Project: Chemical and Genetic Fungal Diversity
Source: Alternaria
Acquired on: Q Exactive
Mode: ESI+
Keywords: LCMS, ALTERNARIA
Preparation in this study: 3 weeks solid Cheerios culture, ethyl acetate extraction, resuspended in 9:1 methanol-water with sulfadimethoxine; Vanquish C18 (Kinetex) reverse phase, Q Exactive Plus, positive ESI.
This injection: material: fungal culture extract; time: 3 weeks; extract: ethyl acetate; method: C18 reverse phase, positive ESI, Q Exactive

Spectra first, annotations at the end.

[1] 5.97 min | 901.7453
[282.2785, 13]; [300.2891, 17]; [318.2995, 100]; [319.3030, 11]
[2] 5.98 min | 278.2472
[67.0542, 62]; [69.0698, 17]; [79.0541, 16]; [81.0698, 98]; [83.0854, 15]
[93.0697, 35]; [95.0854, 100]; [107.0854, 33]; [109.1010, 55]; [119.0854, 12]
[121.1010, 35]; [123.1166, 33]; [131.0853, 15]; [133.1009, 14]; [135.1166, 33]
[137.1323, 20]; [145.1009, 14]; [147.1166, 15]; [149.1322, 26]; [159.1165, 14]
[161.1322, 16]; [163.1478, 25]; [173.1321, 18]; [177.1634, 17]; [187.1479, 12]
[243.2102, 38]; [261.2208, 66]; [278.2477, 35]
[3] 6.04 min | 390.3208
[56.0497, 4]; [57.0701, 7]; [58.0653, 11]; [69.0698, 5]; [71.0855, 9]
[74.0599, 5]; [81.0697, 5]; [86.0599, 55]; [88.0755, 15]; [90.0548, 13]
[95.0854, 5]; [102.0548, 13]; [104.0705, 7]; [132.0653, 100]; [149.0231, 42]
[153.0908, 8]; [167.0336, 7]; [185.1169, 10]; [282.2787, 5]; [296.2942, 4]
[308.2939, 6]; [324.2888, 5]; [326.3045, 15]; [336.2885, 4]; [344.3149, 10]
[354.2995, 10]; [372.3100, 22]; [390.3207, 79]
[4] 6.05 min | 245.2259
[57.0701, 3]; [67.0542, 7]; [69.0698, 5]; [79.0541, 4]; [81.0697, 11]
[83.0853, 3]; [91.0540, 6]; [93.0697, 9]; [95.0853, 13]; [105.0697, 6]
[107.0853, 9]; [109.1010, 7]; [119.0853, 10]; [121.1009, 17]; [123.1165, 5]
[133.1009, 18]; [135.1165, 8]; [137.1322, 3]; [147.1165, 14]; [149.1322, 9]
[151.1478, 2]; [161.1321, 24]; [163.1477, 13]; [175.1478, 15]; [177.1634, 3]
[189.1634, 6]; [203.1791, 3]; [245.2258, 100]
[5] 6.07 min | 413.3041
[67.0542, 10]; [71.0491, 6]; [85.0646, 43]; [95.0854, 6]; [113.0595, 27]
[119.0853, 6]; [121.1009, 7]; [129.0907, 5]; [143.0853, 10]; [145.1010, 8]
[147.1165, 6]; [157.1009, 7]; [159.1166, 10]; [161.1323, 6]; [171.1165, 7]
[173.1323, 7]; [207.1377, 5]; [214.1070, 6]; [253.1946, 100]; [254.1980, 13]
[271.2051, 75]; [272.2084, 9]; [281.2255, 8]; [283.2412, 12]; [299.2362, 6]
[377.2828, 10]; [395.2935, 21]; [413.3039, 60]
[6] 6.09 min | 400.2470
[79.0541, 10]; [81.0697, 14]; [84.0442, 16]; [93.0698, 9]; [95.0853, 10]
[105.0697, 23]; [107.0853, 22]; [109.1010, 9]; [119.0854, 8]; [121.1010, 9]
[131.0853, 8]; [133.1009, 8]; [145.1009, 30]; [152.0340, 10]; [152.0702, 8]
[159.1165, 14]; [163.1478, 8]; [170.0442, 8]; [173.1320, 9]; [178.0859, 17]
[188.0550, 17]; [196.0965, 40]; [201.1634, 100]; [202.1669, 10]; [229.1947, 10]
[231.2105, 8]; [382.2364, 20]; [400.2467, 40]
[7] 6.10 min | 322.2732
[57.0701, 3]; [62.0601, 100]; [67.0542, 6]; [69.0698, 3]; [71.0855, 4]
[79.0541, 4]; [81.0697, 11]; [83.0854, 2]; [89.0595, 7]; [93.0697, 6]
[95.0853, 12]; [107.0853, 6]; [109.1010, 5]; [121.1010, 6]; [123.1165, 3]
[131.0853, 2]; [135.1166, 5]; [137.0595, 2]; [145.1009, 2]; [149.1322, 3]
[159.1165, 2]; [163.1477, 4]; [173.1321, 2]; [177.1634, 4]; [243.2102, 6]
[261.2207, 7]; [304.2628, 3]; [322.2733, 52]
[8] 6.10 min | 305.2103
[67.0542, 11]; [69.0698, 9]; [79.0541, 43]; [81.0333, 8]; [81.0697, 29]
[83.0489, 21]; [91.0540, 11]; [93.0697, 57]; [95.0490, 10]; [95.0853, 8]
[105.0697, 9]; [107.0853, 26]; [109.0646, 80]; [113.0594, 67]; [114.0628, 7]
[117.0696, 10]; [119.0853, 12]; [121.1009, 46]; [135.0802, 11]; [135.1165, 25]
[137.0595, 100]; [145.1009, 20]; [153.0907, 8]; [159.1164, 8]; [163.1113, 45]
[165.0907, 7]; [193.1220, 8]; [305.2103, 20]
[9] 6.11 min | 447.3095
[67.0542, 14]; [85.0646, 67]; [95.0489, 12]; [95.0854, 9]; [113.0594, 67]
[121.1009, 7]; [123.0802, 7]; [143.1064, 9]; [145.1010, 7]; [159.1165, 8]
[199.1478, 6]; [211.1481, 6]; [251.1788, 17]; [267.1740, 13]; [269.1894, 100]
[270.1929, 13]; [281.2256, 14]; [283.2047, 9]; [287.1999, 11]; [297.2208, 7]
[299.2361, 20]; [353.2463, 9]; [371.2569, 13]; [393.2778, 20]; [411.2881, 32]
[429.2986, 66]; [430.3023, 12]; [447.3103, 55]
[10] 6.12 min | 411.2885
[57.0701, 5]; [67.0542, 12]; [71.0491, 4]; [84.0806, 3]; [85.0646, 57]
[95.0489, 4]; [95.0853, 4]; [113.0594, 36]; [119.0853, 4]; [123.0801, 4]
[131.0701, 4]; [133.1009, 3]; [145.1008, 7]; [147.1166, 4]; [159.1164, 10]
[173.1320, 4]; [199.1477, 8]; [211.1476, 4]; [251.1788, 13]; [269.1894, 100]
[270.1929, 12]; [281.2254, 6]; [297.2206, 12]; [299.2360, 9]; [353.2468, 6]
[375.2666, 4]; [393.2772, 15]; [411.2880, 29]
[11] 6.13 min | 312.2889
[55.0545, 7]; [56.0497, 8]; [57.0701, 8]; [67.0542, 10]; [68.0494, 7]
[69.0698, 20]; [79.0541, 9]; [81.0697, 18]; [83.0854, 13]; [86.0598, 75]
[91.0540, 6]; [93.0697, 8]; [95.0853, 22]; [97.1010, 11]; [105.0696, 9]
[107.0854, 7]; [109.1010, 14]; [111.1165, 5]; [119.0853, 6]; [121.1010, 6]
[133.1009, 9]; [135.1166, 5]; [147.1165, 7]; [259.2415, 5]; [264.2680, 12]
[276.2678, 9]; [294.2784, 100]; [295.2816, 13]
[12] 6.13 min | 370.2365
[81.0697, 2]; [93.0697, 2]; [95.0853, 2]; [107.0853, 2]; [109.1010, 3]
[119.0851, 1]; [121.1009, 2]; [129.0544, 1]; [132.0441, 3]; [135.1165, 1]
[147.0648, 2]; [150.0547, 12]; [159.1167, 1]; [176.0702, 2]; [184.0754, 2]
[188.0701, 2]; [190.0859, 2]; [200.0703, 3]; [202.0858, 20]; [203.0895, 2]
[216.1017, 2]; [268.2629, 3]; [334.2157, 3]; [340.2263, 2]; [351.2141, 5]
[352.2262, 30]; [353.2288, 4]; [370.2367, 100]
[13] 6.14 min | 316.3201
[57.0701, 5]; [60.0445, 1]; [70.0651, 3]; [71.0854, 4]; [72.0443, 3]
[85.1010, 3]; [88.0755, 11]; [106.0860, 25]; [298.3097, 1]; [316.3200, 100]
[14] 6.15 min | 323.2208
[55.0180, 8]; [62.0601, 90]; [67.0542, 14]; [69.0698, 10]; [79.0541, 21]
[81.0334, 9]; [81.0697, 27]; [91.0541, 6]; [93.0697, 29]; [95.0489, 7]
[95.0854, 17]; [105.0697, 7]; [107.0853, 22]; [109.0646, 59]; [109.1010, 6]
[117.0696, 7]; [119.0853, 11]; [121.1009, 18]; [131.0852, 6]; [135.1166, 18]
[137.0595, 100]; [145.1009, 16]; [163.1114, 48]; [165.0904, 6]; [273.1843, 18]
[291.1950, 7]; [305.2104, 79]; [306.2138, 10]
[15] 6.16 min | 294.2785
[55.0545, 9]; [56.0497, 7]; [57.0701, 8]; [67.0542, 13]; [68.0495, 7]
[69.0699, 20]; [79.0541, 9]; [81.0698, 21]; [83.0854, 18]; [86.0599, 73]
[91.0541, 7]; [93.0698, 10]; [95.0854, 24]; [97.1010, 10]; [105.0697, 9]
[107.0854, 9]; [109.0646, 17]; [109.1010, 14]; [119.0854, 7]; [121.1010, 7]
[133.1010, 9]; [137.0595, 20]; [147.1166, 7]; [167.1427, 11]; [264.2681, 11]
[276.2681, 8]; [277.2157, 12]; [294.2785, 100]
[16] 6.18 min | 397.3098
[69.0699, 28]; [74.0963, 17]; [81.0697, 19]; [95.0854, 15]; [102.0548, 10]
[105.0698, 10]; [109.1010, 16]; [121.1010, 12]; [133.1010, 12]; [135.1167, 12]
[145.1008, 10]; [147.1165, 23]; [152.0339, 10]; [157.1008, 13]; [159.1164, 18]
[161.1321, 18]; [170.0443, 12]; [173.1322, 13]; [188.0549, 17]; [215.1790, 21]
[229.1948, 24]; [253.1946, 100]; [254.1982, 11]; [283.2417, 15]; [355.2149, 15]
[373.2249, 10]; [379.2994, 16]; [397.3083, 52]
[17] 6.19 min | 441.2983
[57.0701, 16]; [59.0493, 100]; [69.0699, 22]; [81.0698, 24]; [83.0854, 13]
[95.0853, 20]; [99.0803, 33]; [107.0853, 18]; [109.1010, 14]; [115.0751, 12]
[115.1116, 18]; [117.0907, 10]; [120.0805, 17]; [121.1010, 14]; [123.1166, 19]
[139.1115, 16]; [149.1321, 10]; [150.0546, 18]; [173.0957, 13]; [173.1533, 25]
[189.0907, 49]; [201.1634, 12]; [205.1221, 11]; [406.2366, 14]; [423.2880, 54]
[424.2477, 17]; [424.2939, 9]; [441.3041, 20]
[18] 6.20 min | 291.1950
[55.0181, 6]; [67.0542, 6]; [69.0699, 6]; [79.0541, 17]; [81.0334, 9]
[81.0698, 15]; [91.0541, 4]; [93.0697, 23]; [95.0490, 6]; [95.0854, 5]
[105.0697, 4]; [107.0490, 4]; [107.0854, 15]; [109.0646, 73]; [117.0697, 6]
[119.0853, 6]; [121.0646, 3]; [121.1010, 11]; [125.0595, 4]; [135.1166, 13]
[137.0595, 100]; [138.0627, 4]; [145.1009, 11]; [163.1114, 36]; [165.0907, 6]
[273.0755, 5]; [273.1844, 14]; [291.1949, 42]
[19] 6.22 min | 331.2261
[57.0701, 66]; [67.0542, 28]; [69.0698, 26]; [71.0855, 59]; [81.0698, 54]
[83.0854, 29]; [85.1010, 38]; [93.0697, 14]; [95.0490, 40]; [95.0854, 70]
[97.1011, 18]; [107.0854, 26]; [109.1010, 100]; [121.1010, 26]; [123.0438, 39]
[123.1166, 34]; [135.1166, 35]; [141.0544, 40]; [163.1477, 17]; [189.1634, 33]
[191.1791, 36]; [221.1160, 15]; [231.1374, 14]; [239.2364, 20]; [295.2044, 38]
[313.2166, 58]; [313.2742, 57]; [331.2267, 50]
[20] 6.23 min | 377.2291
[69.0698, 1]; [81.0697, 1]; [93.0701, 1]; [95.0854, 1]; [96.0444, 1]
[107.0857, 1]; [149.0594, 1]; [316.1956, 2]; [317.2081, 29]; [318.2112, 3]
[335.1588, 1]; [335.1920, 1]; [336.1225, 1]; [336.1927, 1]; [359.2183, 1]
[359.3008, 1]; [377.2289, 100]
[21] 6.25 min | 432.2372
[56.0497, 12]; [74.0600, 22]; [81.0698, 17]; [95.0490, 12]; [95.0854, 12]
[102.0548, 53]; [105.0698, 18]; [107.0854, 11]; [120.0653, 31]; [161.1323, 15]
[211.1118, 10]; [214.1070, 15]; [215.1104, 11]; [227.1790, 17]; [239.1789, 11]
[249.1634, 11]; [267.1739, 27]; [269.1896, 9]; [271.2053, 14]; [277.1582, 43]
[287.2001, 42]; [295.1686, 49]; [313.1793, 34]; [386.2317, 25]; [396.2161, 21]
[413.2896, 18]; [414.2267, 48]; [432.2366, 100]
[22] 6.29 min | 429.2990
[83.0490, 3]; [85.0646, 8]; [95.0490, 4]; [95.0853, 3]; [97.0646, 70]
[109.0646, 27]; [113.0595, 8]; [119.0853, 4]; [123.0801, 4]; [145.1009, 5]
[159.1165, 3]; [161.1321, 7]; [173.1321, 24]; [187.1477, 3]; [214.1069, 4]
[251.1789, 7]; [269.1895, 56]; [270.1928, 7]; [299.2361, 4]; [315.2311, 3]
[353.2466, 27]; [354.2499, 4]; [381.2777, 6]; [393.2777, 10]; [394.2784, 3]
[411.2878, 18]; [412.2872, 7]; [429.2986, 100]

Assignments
1 (901.7453): Unknown.
2 (278.2472): The ion is C18H32NO+.
Peak formulas, by exact mass: 67.0542 = C5H7+; 69.0698 = C5H9+; 79.0541 = C6H7+; 81.0698 = C6H9+; 83.0854 = C6H11+; 93.0697 = C7H9+; 95.0854 = C7H11+; 107.0854 = C8H11+; 109.1010 = C8H13+; 119.0854 = C9H11+; 123.1166 = C9H15+; 131.0853 = C10H11+; 133.1009 = C10H13+; 135.1166 = C10H15+; 137.1323 = C10H17+; 145.1009 = C11H13+; 147.1166 = C11H15+; 149.1322 = C11H17+; 161.1322 = C12H17+; 163.1478 = C12H19+; 177.1634 = C13H21+; 243.2102 = C18H27+ loss of H2O + NH3; 261.2208 = C18H29O+ loss of NH3; 278.2477 = C18H32NO+ (precursor)
3 (390.3208): Likely formula C21H43NO5 ([M+H]+, ion C21H44NO5+). Estimated probability 0.99.
Peak formulas, by exact mass: 57.0701 = C4H9+; 58.0653 = C3H8N+; 69.0698 = C5H9+; 71.0855 = C5H11+; 74.0599 = C3H8NO+; 81.0697 = C6H9+; 86.0599 = C4H8NO+; 88.0755 = C4H10NO+; 90.0548 = C3H8NO2+; 95.0854 = C7H11+; 102.0548 = C4H8NO2+; 104.0705 = C4H10NO2+; 132.0653 = C5H10NO3+; 153.0908 = C9H13O2+; 185.1169 = C10H17O3+; 282.2787 = C18H36NO+; 296.2942 = C19H38NO+ loss of C2H6O4; 308.2939 = C20H38NO+ loss of CH6O4; 324.2888 = C20H38NO2+ loss of CH6O3; 326.3045 = C20H40NO2+ loss of CH2O2 + H2O; 344.3149 = C20H42NO3+ loss of CH2O2; 354.2995 = C21H40NO3+ loss of 2 H2O; 372.3100 = C21H42NO4+ loss of H2O; 390.3207 = C21H44NO5+ (precursor)
4 (245.2259): The ion is C18H29+.
Peak formulas, by exact mass: 57.0701 = C4H9+; 67.0542 = C5H7+; 69.0698 = C5H9+; 79.0541 = C6H7+; 81.0697 = C6H9+; 83.0853 = C6H11+; 91.0540 = C7H7+; 93.0697 = C7H9+; 95.0853 = C7H11+; 105.0697 = C8H9+; 107.0853 = C8H11+; 109.1010 = C8H13+; 119.0853 = C9H11+; 123.1165 = C9H15+; 133.1009 = C10H13+; 135.1165 = C10H15+; 137.1322 = C10H17+; 147.1165 = C11H15+ loss of C7H14; 149.1322 = C11H17+ loss of C7H12; 151.1478 = C11H19+ loss of C7H10; 161.1321 = C12H17+ loss of C6H12; 163.1477 = C12H19+ loss of C6H10; 175.1478 = C13H19+ loss of C5H10; 177.1634 = C13H21+ loss of C5H8; 189.1634 = C14H21+ loss of C4H8; 203.1791 = C15H23+ loss of C3H6; 245.2258 = C18H29+ (precursor)
5 (413.3041): The ion is C27H41O3+. Estimated probability 0.99.
Peak formulas, by exact mass: 67.0542 = C5H7+; 71.0491 = C4H7O+; 85.0646 = C5H9O+; 95.0854 = C7H11+; 113.0595 = C6H9O2+; 119.0853 = C9H11+; 129.0907 = C7H13O2+; 143.0853 = C11H11+; 145.1010 = C11H13+; 147.1165 = C11H15+; 157.1009 = C12H13+; 159.1166 = C12H15+; 161.1323 = C12H17+; 171.1165 = C13H15+; 173.1323 = C13H17+; 207.1377 = C13H19O2+; 253.1946 = C19H25+; 271.2051 = C19H27O+; 281.2255 = C21H29+; 283.2412 = C21H31+; 299.2362 = C21H31O+; 377.2828 = C27H37O+ loss of 2 H2O; 395.2935 = C27H39O2+ loss of H2O; 413.3039 = C27H41O3+ (precursor)
6 (400.2470): [M+H]+ of C24H33NO4. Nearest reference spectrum Altersetin, CC=CC=CC1C=CC2CC(C)CCC2C1(C)C(O)=C1C(=O)C(C(C)O)N=C1O; the fit is partial, so an isomer is as likely. Ambiguous: CC=CC=CC1C=CC2CC(C)CCC2C1(C)C(=O)c1c(O)[nH]c(C(C)O)c1O fits too.
Peak formulas, by exact mass: 79.0541 = C6H7+; 81.0697 = C6H9+; 84.0442 = C4H6NO+; 93.0698 = C7H9+; 95.0853 = C7H11+; 105.0697 = C8H9+; 107.0853 = C8H11+; 109.1010 = C8H13+; 119.0854 = C9H11+; 131.0853 = C10H11+; 133.1009 = C10H13+; 145.1009 = C11H13+; 152.0340 = C7H6NO3+; 152.0702 = C8H10NO2+; 159.1165 = C12H15+; 163.1478 = C12H19+; 170.0442 = C7H8NO4+; 173.1320 = C13H17+; 178.0859 = C10H12NO2+; 196.0965 = C10H14NO3+; 201.1634 = C15H21+; 382.2364 = C24H32NO3+ loss of H2O; 400.2467 = C24H34NO4+ (precursor)
7 (322.2732): The ion is C20H36NO2+.
Peak formulas, by exact mass: 62.0601 = C2H8NO+; 67.0542 = C5H7+; 71.0855 = C5H11+; 81.0697 = C6H9+; 93.0697 = C7H9+; 95.0853 = C7H11+; 107.0853 = C8H11+; 109.1010 = C8H13+; 135.1166 = C10H15+; 177.1634 = C13H21+; 243.2102 = C18H27+ loss of C2H9NO2; 261.2207 = C18H29O+ loss of C2H7NO; 322.2733 = C20H36NO2+ (precursor)
8 (305.2103): The ion is C19H29O3+. Estimated probability 1.00. Possibly an in-source product of 14.
Peak formulas, by exact mass: 67.0542 = C5H7+; 69.0698 = C5H9+; 79.0541 = C6H7+; 81.0333 = C5H5O+; 81.0697 = C6H9+; 83.0489 = C5H7O+; 91.0540 = C7H7+; 93.0697 = C7H9+; 95.0490 = C6H7O+; 95.0853 = C7H11+; 105.0697 = C8H9+; 107.0853 = C8H11+; 109.0646 = C7H9O+; 113.0594 = C6H9O2+; 117.0696 = C9H9+; 119.0853 = C9H11+; 135.0802 = C9H11O+; 135.1165 = C10H15+; 137.0595 = C8H9O2+; 145.1009 = C11H13+; 153.0907 = C9H13O2+; 159.1164 = C12H15+; 163.1113 = C11H15O+; 165.0907 = C10H13O2+; 193.1220 = C12H17O2+; 305.2103 = C19H29O3+ (precursor)
9 (447.3095): The ion is C27H43O5+.
Peak formulas, by exact mass: 67.0542 = C5H7+; 85.0646 = C5H9O+; 95.0489 = C6H7O+; 95.0854 = C7H11+; 113.0594 = C6H9O2+; 123.0802 = C8H11O+; 143.1064 = C8H15O2+; 145.1010 = C11H13+; 159.1165 = C12H15+; 199.1478 = C15H19+; 211.1481 = C16H19+; 269.1894 = C19H25O+; 281.2256 = C21H29+; 283.2047 = C20H27O+; 287.1999 = C19H27O2+; 297.2208 = C21H29O+; 299.2361 = C21H31O+; 353.2463 = C24H33O2+ loss of C3H10O3; 371.2569 = C24H35O3+ loss of C3H8O2; 393.2778 = C27H37O2+ loss of 3 H2O; 411.2881 = C27H39O3+ loss of 2 H2O; 429.2986 = C27H41O4+ loss of H2O; 447.3103 = C27H43O5+ (precursor)
10 (411.2885): The ion is C27H39O3+. Estimated probability 1.00.
Peak formulas, by exact mass: 57.0701 = C4H9+; 67.0542 = C5H7+; 85.0646 = C5H9O+; 95.0489 = C6H7O+; 113.0594 = C6H9O2+; 123.0801 = C8H11O+; 145.1008 = C11H13+; 147.1166 = C11H15+; 159.1164 = C12H15+; 199.1477 = C15H19+; 211.1476 = C16H19+; 251.1788 = C19H23+; 269.1894 = C19H25O+; 281.2254 = C21H29+; 297.2206 = C21H29O+; 299.2360 = C21H31O+; 353.2468 = C24H33O2+ loss of C3H6O; 375.2666 = C27H35O+ loss of 2 H2O; 393.2772 = C27H37O2+ loss of H2O; 411.2880 = C27H39O3+ (precursor)
11 (312.2889): The ion is C19H38NO2+. Estimated probability 1.00.
Peak formulas, by exact mass: 55.0545 = C4H7+; 56.0497 = C3H6N+; 57.0701 = C4H9+; 67.0542 = C5H7+; 68.0494 = C4H6N+; 69.0698 = C5H9+; 79.0541 = C6H7+; 81.0697 = C6H9+; 83.0854 = C6H11+; 86.0598 = C4H8NO+; 91.0540 = C7H7+; 93.0697 = C7H9+; 95.0853 = C7H11+; 97.1010 = C7H13+; 105.0696 = C8H9+; 107.0854 = C8H11+; 109.1010 = C8H13+; 111.1165 = C8H15+; 119.0853 = C9H11+; 133.1009 = C10H13+; 135.1166 = C10H15+; 147.1165 = C11H15+; 259.2415 = C19H31+ loss of 2 H2O + NH3; 264.2680 = C18H34N+ loss of CH4O2; 276.2678 = C19H34N+ loss of 2 H2O; 294.2784 = C19H36NO+ loss of H2O
12 (370.2365): The ion is C23H32NO3+. Estimated probability 0.99.
Peak formulas, by exact mass: 81.0697 = C6H9+; 93.0697 = C7H9+; 95.0853 = C7H11+; 107.0853 = C8H11+; 109.1010 = C8H13+; 132.0441 = C8H6NO+; 135.1165 = C10H15+; 150.0547 = C8H8NO2+; 176.0702 = C10H10NO2+; 184.0754 = C12H10NO+; 188.0701 = C11H10NO2+; 190.0859 = C11H12NO2+; 200.0703 = C12H10NO2+; 202.0858 = C12H12NO2+; 216.1017 = C13H14NO2+; 334.2157 = C23H28NO+ loss of 2 H2O; 340.2263 = C22H30NO2+ loss of CH2O; 352.2262 = C23H30NO2+ loss of H2O; 370.2367 = C23H32NO3+ (precursor)
13 (316.3201): The ion is C19H42NO2+. Estimated probability 1.00.
Peak formulas, by exact mass: 57.0701 = C4H9+; 71.0854 = C5H11+; 85.1010 = C6H13+; 316.3200 = C19H42NO2+ (precursor)
14 (323.2208): The ion is C19H31O4+. Estimated probability 1.00.
Peak formulas, by exact mass: 55.0180 = C3H3O+; 67.0542 = C5H7+; 69.0698 = C5H9+; 79.0541 = C6H7+; 81.0334 = C5H5O+; 81.0697 = C6H9+; 91.0541 = C7H7+; 93.0697 = C7H9+; 95.0489 = C6H7O+; 95.0854 = C7H11+; 105.0697 = C8H9+; 107.0853 = C8H11+; 109.0646 = C7H9O+; 109.1010 = C8H13+; 117.0696 = C9H9+; 119.0853 = C9H11+; 131.0852 = C10H11+; 135.1166 = C10H15+; 137.0595 = C8H9O2+; 145.1009 = C11H13+; 163.1114 = C11H15O+; 165.0904 = C10H13O2+; 273.1843 = C18H25O2+ loss of CH6O2; 291.1950 = C18H27O3+ loss of CH4O; 305.2104 = C19H29O3+ loss of H2O
15 (294.2785): The ion is C19H36NO+. Estimated probability 0.99. Co-elutes with 11, which gives this ion as a fragment: possibly formed in the source.
Peak formulas, by exact mass: 55.0545 = C4H7+; 56.0497 = C3H6N+; 57.0701 = C4H9+; 67.0542 = C5H7+; 68.0495 = C4H6N+; 69.0699 = C5H9+; 79.0541 = C6H7+; 81.0698 = C6H9+; 83.0854 = C6H11+; 86.0599 = C4H8NO+; 91.0541 = C7H7+; 93.0698 = C7H9+; 95.0854 = C7H11+; 97.1010 = C7H13+; 105.0697 = C8H9+; 107.0854 = C8H11+; 109.0646 = C7H9O+; 109.1010 = C8H13+; 119.0854 = C9H11+; 133.1010 = C10H13+; 147.1166 = C11H15+; 167.1427 = C11H19O+; 264.2681 = C18H34N+ loss of CH2O; 276.2681 = C19H34N+ loss of H2O; 294.2785 = C19H36NO+ (precursor)
16 (397.3098): The ion is C27H41O2+. Estimated probability 1.00.
Peak formulas, by exact mass: 69.0699 = C5H9+; 81.0697 = C6H9+; 95.0854 = C7H11+; 105.0698 = C8H9+; 109.1010 = C8H13+; 133.1010 = C10H13+; 135.1167 = C10H15+; 145.1008 = C11H13+; 147.1165 = C11H15+; 157.1008 = C12H13+; 159.1164 = C12H15+; 161.1321 = C12H17+; 173.1322 = C13H17+; 215.1790 = C16H23+; 229.1948 = C17H25+; 253.1946 = C19H25+; 283.2417 = C21H31+; 379.2994 = C27H39O+ loss of H2O; 397.3083 = C27H41O2+ (precursor)
17 (441.2983): Formula only (level 4): ion C28H41O4+; adduct uncertain.
Peak formulas, by exact mass: 57.0701 = C4H9+; 59.0493 = C3H7O+; 69.0699 = C5H9+; 81.0698 = C6H9+; 83.0854 = C6H11+; 95.0853 = C7H11+; 99.0803 = C6H11O+; 107.0853 = C8H11+; 109.1010 = C8H13+; 115.0751 = C6H11O2+; 115.1116 = C7H15O+; 117.0907 = C6H13O2+; 123.1166 = C9H15+; 139.1115 = C9H15O+; 149.1321 = C11H17+; 173.0957 = C12H13O+; 173.1533 = C10H21O2+; 189.0907 = C12H13O2+; 201.1634 = C15H21+; 205.1221 = C13H17O2+; 423.2880 = C28H39O3+ loss of H2O; 441.3041 = C28H41O4+ (precursor)
18 (291.1950): The ion is C18H27O3+.
Peak formulas, by exact mass: 55.0181 = C3H3O+; 67.0542 = C5H7+; 69.0699 = C5H9+; 79.0541 = C6H7+; 81.0334 = C5H5O+; 81.0698 = C6H9+; 91.0541 = C7H7+; 93.0697 = C7H9+; 95.0490 = C6H7O+; 95.0854 = C7H11+; 105.0697 = C8H9+; 107.0490 = C7H7O+; 107.0854 = C8H11+; 109.0646 = C7H9O+; 117.0697 = C9H9+; 119.0853 = C9H11+; 135.1166 = C10H15+; 137.0595 = C8H9O2+; 145.1009 = C11H13+; 163.1114 = C11H15O+; 165.0907 = C10H13O2+; 273.1844 = C18H25O2+ loss of H2O; 291.1949 = C18H27O3+ (precursor)
19 (331.2261): The ion is C21H31O3+.
Peak formulas, by exact mass: 57.0701 = C4H9+; 67.0542 = C5H7+; 69.0698 = C5H9+; 71.0855 = C5H11+; 81.0698 = C6H9+; 83.0854 = C6H11+; 85.1010 = C6H13+; 93.0697 = C7H9+; 95.0490 = C6H7O+; 95.0854 = C7H11+; 97.1011 = C7H13+; 107.0854 = C8H11+; 109.1010 = C8H13+; 123.0438 = C7H7O2+; 123.1166 = C9H15+; 135.1166 = C10H15+; 141.0544 = C7H9O3+; 163.1477 = C12H19+; 189.1634 = C14H21+; 191.1791 = C14H23+; 221.1160 = C13H17O3+; 231.1374 = C15H19O2+; 295.2044 = C21H27O+ loss of 2 H2O; 313.2166 = C21H29O2+ loss of H2O; 331.2267 = C21H31O3+ (precursor)
20 (377.2291): Likely formula C20H34O5 ([M+Na]+, ion C20H34NaO5+).
Peak formulas, by exact mass: 149.0594 = C9H9O2+; 317.2081 = C18H30NaO3+ loss of C2H4O2; 377.2289 = C20H34NaO5+ (precursor)
21 (432.2372): The ion is C24H34NO6+. Estimated probability 0.98.
Peak formulas, by exact mass: 56.0497 = C3H6N+; 74.0600 = C3H8NO+; 81.0698 = C6H9+; 95.0490 = C6H7O+; 95.0854 = C7H11+; 102.0548 = C4H8NO2+; 105.0698 = C8H9+; 107.0854 = C8H11+; 120.0653 = C4H10NO3+; 161.1323 = C12H17+; 211.1118 = C15H15O+; 214.1070 = C10H16NO4+; 227.1790 = C17H23+; 239.1789 = C18H23+; 249.1634 = C19H21+; 267.1739 = C19H23O+; 269.1896 = C19H25O+; 271.2053 = C19H27O+; 287.2001 = C19H27O2+; 295.1686 = C20H23O2+; 313.1793 = C20H25O3+; 386.2317 = C23H32NO4+ loss of CH2O2; 396.2161 = C24H30NO4+ loss of 2 H2O; 414.2267 = C24H32NO5+ loss of H2O; 432.2366 = C24H34NO6+ (precursor)
22 (429.2990): The ion is C27H41O4+. Estimated probability 1.00.
Peak formulas, by exact mass: 83.0490 = C5H7O+; 85.0646 = C5H9O+; 95.0490 = C6H7O+; 95.0853 = C7H11+; 97.0646 = C6H9O+; 109.0646 = C7H9O+; 113.0595 = C6H9O2+; 119.0853 = C9H11+; 123.0801 = C8H11O+; 145.1009 = C11H13+; 159.1165 = C12H15+; 161.1321 = C12H17+; 173.1321 = C13H17+; 251.1789 = C19H23+; 269.1895 = C19H25O+; 299.2361 = C21H31O+; 315.2311 = C21H31O2+; 353.2466 = C24H33O2+ loss of C3H8O2; 381.2777 = C26H37O2+ loss of CH4O2; 393.2777 = C27H37O2+ loss of 2 H2O; 411.2878 = C27H39O3+ loss of H2O; 429.2986 = C27H41O4+ (precursor)
